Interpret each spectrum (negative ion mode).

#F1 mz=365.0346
strong (>30%): 55.983 57.033 [C3H5O-] 67.022 99.007 [C4H3O3-] 112.987 [C4HO4-] 142.998 [C5H3O5-] 150.054 173.008 [C6H5O6-] 221.103
What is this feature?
Ion formula C12H13O13-; adduct and structure open. Another ion of the same compound would help confirm this. Elutes at 354 s. CE 30.

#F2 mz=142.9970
strong (>30%): 71.012 [C3H3O2-] 124.987 142.997 [C5H3O5- precursor]
medium (5-30%): 53.002 [C3HO-] 96.992 [C4HO3-] 112.987 [C4HO4-] 140.982
weak (<5%): 59.012 [C2H3O2-] 68.997 [C3HO2-] 87.007 [C3H3O3-]
Best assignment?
Ion formula C5H3O5-; adduct and structure open. Elutes at 354 s. CE 30.

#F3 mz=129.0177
strong (>30%): 57.033 [C3H5O-] 67.017 [C4H3O-]
medium (5-30%): 55.017 [C3H3O-] 101.989
What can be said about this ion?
Ion formula C5H5O4-; adduct and structure open. Elutes at 355 s. CE 30.

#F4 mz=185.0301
strong (>30%): 97.003 [C3HN2O2-] 114.029 [C3H4N3O2-] 140.009 [C4H2N3O3-] 142.024 [C4H4N3O3-]
medium (5-30%): 71.024 [C2H3N2O-] 99.018 [C3H3N2O2-] 125.023
weak (<5%): 69.008 [C2HN2O-] 97.028
What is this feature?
Tentative composition C5H5N4O4-. Elutes at 355 s. CE 30.

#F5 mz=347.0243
strong (>30%): 71.012 [C3H3O2-] 99.007 [C4H3O3-] 112.986 [C4HO4-] 142.997 [C5H3O5-] 173.008 [C6H5O6-]
medium (5-30%): 57.033 [C3H5O-] 111.007 [C5H3O3-] 115.003 [C4H3O4-] 129.018 [C5H5O4-] 199.836
Identity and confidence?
Ion formula C12H11O12-; adduct and structure open. Elutes at 356 s. CE 30.

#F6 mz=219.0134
strong (>30%): 71.012 [C3H3O2-] 99.007 [C4H3O3-] 111.007 [C5H3O3-]
medium (5-30%): 72.991 [C2HO3-] 112.986 [C4HO4-] 201.856 201.875
What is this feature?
Ion formula C7H7O8-; adduct and structure open. Elutes at 357 s. CE 30.

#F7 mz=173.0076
strong (>30%): 71.012 [C3H3O2-] 99.007 [C4H3O3-] 112.986 [C4HO4-] 142.997 [C5H3O5-]
medium (5-30%): 59.012 [C2H3O2- acetate or sugar cross-ring ion] 73.028 [C3H5O2-] 83.012 [C4H3O2-] 111.007 [C5H3O3-] 124.986 173.008 [C6H5O6- precursor]
Which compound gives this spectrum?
Dehydroascorbic acid, C6H6O6, [M-H]-, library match (level 2). SMILES O=C1OC(C(O)CO)C(=O)C1=O. Belongs to Organoheterocyclic compounds > Lactones. May be an in-source fragment of F1. Elutes at 357 s. CE 30.

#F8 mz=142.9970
strong (>30%): 71.012 [C3H3O2-] 124.986 142.997 [C5H3O5- precursor]
medium (5-30%): 53.002 [C3HO-] 112.987 [C4HO4-] 140.981
weak (<5%): 51.893 69.957 86.006 110.886
Which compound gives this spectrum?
Ion formula C5H3O5-; adduct and structure open. Elutes at 358 s. CE 30.

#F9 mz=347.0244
strong (>30%): 71.012 [C3H3O2-] 99.007 [C4H3O3-] 112.987 [C4HO4-] 142.997 [C5H3O5-] 173.008 [C6H5O6-]
medium (5-30%): 85.028 [C4H5O2-] 111.007 [C5H3O3-] 129.017 [C5H5O4-] 189.054 265.322
Best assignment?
Ion formula C12H11O12-; adduct and structure open. Elutes at 359 s. CE 30.

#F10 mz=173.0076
strong (>30%): 71.012 [C3H3O2-] 99.007 [C4H3O3-] 112.986 [C4HO4-] 142.997 [C5H3O5-]
medium (5-30%): 55.017 [C3H3O-] 59.012 [C2H3O2- acetate or sugar cross-ring ion] 83.012 [C4H3O2-] 111.007 [C5H3O3-] 124.986 173.008 [C6H5O6- precursor]
What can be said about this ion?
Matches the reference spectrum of Dehydroascorbic acid. Formula C6H6O6, ion [M-H]-, structure O=C1OC(C(O)CO)C(=O)C1=O. Class: Lactones. Elutes at 361 s. CE 30.

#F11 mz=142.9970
strong (>30%): 71.012 [C3H3O2-] 142.997 [C5H3O5- precursor]
medium (5-30%): 53.002 [C3HO-] 59.012 [C2H3O2-] 96.992 [C4HO3-] 112.986 [C4HO4-] 124.986 140.982
weak (<5%): 126.169
What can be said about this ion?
Ion formula C5H3O5-; adduct and structure open. Elutes at 361 s. CE 30.

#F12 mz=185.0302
strong (>30%): 97.003 [C3HN2O2-] 114.029 [C3H4N3O2-] 140.008 [C4H2N3O3-] 142.024 [C4H4N3O3-]
medium (5-30%): 71.023 [C2H3N2O-] 99.018 [C3H3N2O2-]
weak (<5%): 69.008 125.023
What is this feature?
Tentative composition C5H5N4O4-. Elutes at 362 s. CE 30.

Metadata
Species: Homo sapiens
Instrument: Thermo Q Exactive Plus Orbitrap
Material: jejunum lumen supernatant
Time: time point 5
Method: HILIC, negative mode
Sample metadata: factor: Time point 5
Study: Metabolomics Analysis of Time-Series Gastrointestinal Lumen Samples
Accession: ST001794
